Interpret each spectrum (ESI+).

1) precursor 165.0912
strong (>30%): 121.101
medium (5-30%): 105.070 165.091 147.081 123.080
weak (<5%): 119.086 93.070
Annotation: Ion formula C10H13O2+; adduct and structure open. Class: Benzene and substituted derivatives. Confidence 1.00.
Peaks:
105.070 C8H9+ (C2H4O2 lost)
119.086 C9H11+ (CH2O2 lost)
121.101 C9H13+ (CO2 lost)
123.080 C8H11O+ (C2H2O lost)
147.081 C10H11O+ (H2O lost)
165.091 precursor

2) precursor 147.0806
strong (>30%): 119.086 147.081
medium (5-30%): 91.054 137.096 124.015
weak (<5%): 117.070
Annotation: Ion formula C10H11O+; adduct and structure open. Class: Benzene and substituted derivatives. Confidence 1.00.
Peaks:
91.054 C7H7+ (C3H4O lost)
117.070 C9H9+ (CH2O lost)
119.086 C9H11+ (CO lost)
147.081 precursor

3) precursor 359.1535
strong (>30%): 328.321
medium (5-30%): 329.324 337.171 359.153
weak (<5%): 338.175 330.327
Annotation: Not annotated.

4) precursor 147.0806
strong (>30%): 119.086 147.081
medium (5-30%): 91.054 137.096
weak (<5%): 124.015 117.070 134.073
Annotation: Ion formula C10H11O+; adduct and structure open. Class: Benzene and substituted derivatives. Confidence 1.00.
Peaks:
91.054 C7H7+ (C3H4O lost)
117.070 C9H9+ (CH2O lost)
119.086 C9H11+ (CO lost)
147.081 precursor

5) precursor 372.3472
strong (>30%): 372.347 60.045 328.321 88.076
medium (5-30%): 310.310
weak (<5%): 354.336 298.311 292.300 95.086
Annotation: Best ion formula, uncertain: C22H46NO3+. Confidence 0.75.
Peaks:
60.045 C2H6NO+
88.076 C4H10NO+
95.086 C7H11+
292.300 C20H38N+ (C2H8O3 lost)
298.311 C19H40NO+ (C3H6O2 lost)
310.310 C20H40NO+ (C2H6O2 lost)
328.321 C20H42NO2+ (C2H4O lost)
354.336 C22H44NO2+ (H2O lost)
372.347 precursor

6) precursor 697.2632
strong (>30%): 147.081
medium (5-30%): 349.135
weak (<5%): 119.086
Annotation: Ion formula C44H43O4P2+; adduct and structure open. Class: Benzene and substituted derivatives. Confidence 0.90.
Possible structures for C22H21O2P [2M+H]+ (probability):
Diphenyl(2,4,6-trimethylbenzoyl)phosphine oxide, Cc1cc(C)c(C(=O)P(=O)(c2ccccc2)c2ccccc2)c(C)c1 (30%)
diphenylphosphoryl-(2,3,6-trimethylphenyl)methanone, Cc1ccc(C)c(C(=O)P(=O)(c2ccccc2)c2ccccc2)c1C (7%)
diphenylphosphanyl 2,3,4-trimethylbenzoate, Cc1ccc(C(=O)OP(c2ccccc2)c2ccccc2)c(C)c1C (5%)
something else (58%)
Peaks:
147.081 C10H11O+

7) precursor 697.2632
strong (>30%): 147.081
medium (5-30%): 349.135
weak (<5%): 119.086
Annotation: Ion formula C44H43O4P2+; adduct and structure open. Class: Benzene and substituted derivatives. Confidence 0.90.
Possible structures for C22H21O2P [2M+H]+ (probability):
Diphenyl(2,4,6-trimethylbenzoyl)phosphine oxide, Cc1cc(C)c(C(=O)P(=O)(c2ccccc2)c2ccccc2)c(C)c1 (30%)
diphenylphosphoryl-(2,3,6-trimethylphenyl)methanone, Cc1ccc(C)c(C(=O)P(=O)(c2ccccc2)c2ccccc2)c1C (7%)
diphenylphosphanyl 2,3,4-trimethylbenzoate, Cc1ccc(C(=O)OP(c2ccccc2)c2ccccc2)c(C)c1C (5%)
something else (58%)
Peaks:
147.081 C10H11O+

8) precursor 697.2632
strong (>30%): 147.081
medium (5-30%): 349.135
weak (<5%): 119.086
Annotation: Ion formula C44H43O4P2+; adduct and structure open. Class: Benzene and substituted derivatives. Confidence 0.90.
Possible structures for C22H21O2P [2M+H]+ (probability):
Diphenyl(2,4,6-trimethylbenzoyl)phosphine oxide, Cc1cc(C)c(C(=O)P(=O)(c2ccccc2)c2ccccc2)c(C)c1 (30%)
diphenylphosphoryl-(2,3,6-trimethylphenyl)methanone, Cc1ccc(C)c(C(=O)P(=O)(c2ccccc2)c2ccccc2)c1C (7%)
diphenylphosphanyl 2,3,4-trimethylbenzoate, Cc1ccc(C(=O)OP(c2ccccc2)c2ccccc2)c(C)c1C (5%)
something else (58%)
Peaks:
147.081 C10H11O+

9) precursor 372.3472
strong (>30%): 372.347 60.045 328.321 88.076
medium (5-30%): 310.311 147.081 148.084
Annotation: Best ion formula, uncertain: C22H46NO3+. Confidence 0.75.
Peaks:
60.045 C2H6NO+
88.076 C4H10NO+
310.311 C20H40NO+ (C2H6O2 lost)
328.321 C20H42NO2+ (C2H4O lost)
372.347 precursor

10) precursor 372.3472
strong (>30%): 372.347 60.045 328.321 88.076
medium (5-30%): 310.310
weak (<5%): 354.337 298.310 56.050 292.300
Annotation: Best ion formula, uncertain: C22H46NO3+. Confidence 0.75.
Peaks:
56.050 C3H6N+
60.045 C2H6NO+
88.076 C4H10NO+
292.300 C20H38N+ (C2H8O3 lost)
298.310 C19H40NO+ (C3H6O2 lost)
310.310 C20H40NO+ (C2H6O2 lost)
328.321 C20H42NO2+ (C2H4O lost)
354.337 C22H44NO2+ (H2O lost)
372.347 precursor

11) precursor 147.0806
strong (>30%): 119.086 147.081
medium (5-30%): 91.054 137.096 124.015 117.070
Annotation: Ion formula C10H11O+; adduct and structure open. Class: Benzene and substituted derivatives. Confidence 1.00.
Peaks:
91.054 C7H7+ (C3H4O lost)
117.070 C9H9+ (CH2O lost)
119.086 C9H11+ (CO lost)
147.081 precursor

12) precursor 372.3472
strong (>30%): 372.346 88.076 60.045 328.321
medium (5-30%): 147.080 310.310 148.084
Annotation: Best ion formula, uncertain: C22H46NO3+. Confidence 0.75.
Peaks:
60.045 C2H6NO+
88.076 C4H10NO+
310.310 C20H40NO+ (C2H6O2 lost)
328.321 C20H42NO2+ (C2H4O lost)
372.346 precursor

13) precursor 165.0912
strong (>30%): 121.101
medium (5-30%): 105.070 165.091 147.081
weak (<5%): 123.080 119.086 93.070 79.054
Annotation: Ion formula C10H13O2+; adduct and structure open. Class: Benzene and substituted derivatives. Confidence 1.00.
Peaks:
105.070 C8H9+ (C2H4O2 lost)
119.086 C9H11+ (CH2O2 lost)
121.101 C9H13+ (CO2 lost)
123.080 C8H11O+ (C2H2O lost)
147.081 C10H11O+ (H2O lost)
165.091 precursor

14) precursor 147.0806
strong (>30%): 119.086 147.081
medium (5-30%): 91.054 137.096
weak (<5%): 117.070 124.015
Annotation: Ion formula C10H11O+; adduct and structure open. Class: Benzene and substituted derivatives. Confidence 1.00.
Peaks:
91.054 C7H7+ (C3H4O lost)
117.070 C9H9+ (CH2O lost)
119.086 C9H11+ (CO lost)
147.081 precursor

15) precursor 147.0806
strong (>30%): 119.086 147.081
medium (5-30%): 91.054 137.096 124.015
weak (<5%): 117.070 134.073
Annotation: Ion formula C10H11O+; adduct and structure open. Class: Benzene and substituted derivatives. Confidence 1.00.
Peaks:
91.054 C7H7+ (C3H4O lost)
117.070 C9H9+ (CH2O lost)
119.086 C9H11+ (CO lost)
147.081 precursor

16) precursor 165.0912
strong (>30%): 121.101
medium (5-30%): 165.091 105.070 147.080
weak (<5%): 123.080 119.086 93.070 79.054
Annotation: Ion formula C10H13O2+; adduct and structure open. Class: Benzene and substituted derivatives. Confidence 1.00.
Peaks:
105.070 C8H9+ (C2H4O2 lost)
119.086 C9H11+ (CH2O2 lost)
121.101 C9H13+ (CO2 lost)
123.080 C8H11O+ (C2H2O lost)
147.080 C10H11O+ (H2O lost)
165.091 precursor

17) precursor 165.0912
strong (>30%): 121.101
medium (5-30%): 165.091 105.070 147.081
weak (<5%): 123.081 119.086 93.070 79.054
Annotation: Ion formula C10H13O2+; adduct and structure open. Class: Benzene and substituted derivatives. Confidence 1.00.
Peaks:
105.070 C8H9+ (C2H4O2 lost)
119.086 C9H11+ (CH2O2 lost)
121.101 C9H13+ (CO2 lost)
123.081 C8H11O+ (C2H2O lost)
147.081 C10H11O+ (H2O lost)
165.091 precursor

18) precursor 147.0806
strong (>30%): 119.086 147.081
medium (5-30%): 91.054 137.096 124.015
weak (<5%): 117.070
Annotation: Ion formula C10H11O+; adduct and structure open. Class: Benzene and substituted derivatives. Confidence 1.00.
Peaks:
91.054 C7H7+ (C3H4O lost)
117.070 C9H9+ (CH2O lost)
119.086 C9H11+ (CO lost)
147.081 precursor

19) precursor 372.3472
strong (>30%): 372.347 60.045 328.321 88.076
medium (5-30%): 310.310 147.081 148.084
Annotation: Best ion formula, uncertain: C22H46NO3+. Confidence 0.75.
Peaks:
60.045 C2H6NO+
88.076 C4H10NO+
310.310 C20H40NO+ (C2H6O2 lost)
328.321 C20H42NO2+ (C2H4O lost)
372.347 precursor

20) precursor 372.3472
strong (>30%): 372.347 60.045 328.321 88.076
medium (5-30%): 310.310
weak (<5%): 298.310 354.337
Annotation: Best ion formula, uncertain: C22H46NO3+. Confidence 0.75.
Peaks:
60.045 C2H6NO+
88.076 C4H10NO+
298.310 C19H40NO+ (C3H6O2 lost)
310.310 C20H40NO+ (C2H6O2 lost)
328.321 C20H42NO2+ (C2H4O lost)
354.337 C22H44NO2+ (H2O lost)
372.347 precursor
